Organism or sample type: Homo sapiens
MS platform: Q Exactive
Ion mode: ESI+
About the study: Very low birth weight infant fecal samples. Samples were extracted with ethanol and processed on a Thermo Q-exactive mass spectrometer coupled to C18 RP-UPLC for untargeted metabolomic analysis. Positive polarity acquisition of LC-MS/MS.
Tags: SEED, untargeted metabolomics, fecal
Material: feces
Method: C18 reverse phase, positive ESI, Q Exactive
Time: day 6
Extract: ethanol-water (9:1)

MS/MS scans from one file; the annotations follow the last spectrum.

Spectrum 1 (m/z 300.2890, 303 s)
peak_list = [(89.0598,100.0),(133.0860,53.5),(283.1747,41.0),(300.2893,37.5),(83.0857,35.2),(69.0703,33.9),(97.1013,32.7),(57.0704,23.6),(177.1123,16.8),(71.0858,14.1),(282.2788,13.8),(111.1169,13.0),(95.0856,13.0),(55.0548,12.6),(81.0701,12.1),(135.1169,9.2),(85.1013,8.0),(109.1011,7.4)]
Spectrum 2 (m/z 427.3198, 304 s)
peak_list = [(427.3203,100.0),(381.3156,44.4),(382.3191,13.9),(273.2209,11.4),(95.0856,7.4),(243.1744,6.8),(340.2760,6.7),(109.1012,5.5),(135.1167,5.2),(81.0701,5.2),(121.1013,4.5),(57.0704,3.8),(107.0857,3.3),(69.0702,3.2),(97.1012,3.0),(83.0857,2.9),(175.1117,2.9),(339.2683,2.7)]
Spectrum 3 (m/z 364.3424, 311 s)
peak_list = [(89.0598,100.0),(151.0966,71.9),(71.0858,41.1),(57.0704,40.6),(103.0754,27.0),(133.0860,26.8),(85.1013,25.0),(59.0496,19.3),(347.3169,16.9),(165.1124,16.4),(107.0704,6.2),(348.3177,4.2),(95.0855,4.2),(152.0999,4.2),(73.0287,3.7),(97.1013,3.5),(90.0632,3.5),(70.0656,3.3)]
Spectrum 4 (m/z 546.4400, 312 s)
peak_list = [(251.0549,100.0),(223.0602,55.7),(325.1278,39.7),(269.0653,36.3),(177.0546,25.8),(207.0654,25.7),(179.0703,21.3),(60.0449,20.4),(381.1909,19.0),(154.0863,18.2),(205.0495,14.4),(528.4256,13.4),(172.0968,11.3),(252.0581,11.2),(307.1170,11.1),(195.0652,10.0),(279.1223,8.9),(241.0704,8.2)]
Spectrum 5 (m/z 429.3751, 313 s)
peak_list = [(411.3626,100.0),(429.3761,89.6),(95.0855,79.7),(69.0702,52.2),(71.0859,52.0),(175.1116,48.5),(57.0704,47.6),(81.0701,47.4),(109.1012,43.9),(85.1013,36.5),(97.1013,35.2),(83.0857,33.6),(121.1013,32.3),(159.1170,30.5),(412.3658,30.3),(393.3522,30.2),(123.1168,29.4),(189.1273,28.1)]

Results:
1 (300.2890): Composition C18H38NO2+; not identified further.
Peaks:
55.0548 = C4H7+
57.0704 = C4H9+
69.0703 = C5H9+
71.0858 = C5H11+
81.0701 = C6H9+
83.0857 = C6H11+
85.1013 = C6H13+
95.0856 = C7H11+
97.1013 = C7H13+
109.1011 = C8H13+ loss of C10H25NO2
111.1169 = C8H15+ loss of C10H23NO2
135.1169 = C10H15+ loss of C8H23NO2
282.2788 = C18H36NO+ loss of H2O
300.2893 = precursor
Candidates, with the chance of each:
6% 3-dehydro-sphinganine, CCCCCCCCCCCCCCCC(=O)C(N)CO as [M+H]+
4% N,N-bis(hydroxymethyl)hexadecan-1-amine oxide, CCCCCCCCCCCCCCCC[N+]([O-])(CO)CO as [M+H-H2O]+
90% other
2 (427.3198): Likely formula C28H42O3 ([M+H]+, ion C28H43O3+).
Peaks:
57.0704 = C4H9+
69.0702 = C5H9+
81.0701 = C6H9+
83.0857 = C6H11+
95.0856 = C7H11+
97.1012 = C7H13+
107.0857 = C8H11+
109.1012 = C8H13+
121.1013 = C9H13+
135.1167 = C10H15+
175.1117 = C12H15O+
243.1744 = C17H23O+ loss of C11H20O2
273.2209 = C19H29O+ loss of C9H14O2
339.2683 = C24H35O+ loss of C4H8O2
340.2760 = C24H36O+•
381.3156 = C27H41O+ loss of CH2O2
427.3203 = precursor
Candidates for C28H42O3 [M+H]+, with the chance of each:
31% CC1(C)CCCC2(C)C1CCC1(C)C3CCC4(C)CCC(C(=O)O)CC4C3=CC(=O)C12
69% other
3 (364.3424): Likely formula C20H42O4 ([M+NH4]+, ion C20H46NO4+). Likely class: Organooxygen compounds.
Peaks:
57.0704 = C4H9+
59.0496 = C3H7O+
71.0858 = C5H11+
85.1013 = C6H13+
95.0855 = C7H11+
103.0754 = C5H11O2+
107.0704 = C4H11O3+
151.0966 = C6H15O4+
165.1124 = C7H17O4+ loss of C13H29N
347.3169 = C20H43O4+ loss of NH3
Candidates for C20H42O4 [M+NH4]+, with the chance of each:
44% 2-[2-(2-tetradecoxyethoxy)ethoxy]ethanol, CCCCCCCCCCCCCCOCCOCCOCCO
56% other
4 (546.4400): Unknown.
5 (429.3751): Likely formula C29H48O2 ([M+H]+, ion C29H49O2+). Likely class: Steroids and steroid derivatives.
Peaks:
57.0704 = C4H9+
69.0702 = C5H9+
71.0859 = C5H11+
81.0701 = C6H9+
83.0857 = C6H11+
85.1013 = C6H13+
95.0855 = C7H11+
97.1013 = C7H13+
109.1012 = C8H13+
121.1013 = C9H13+
123.1168 = C9H15+
159.1170 = C12H15+
175.1116 = C12H15O+
189.1273 = C13H17O+
393.3522 = C29H45+ loss of 2 H2O
411.3626 = C29H47O+ loss of H2O
429.3761 = precursor
Candidates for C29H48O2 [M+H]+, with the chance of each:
10% Stigmastane-3,6-dione, CCC(CCC(C)C1CCC2C3CC(=O)C4CC(=O)CCC4(C)C3CCC12C)C(C)C
8% CCC(CCC(C)C1CCC2C3C(=O)C=C4CC(O)CCC4(C)C3CCC12C)C(C)C
82% other
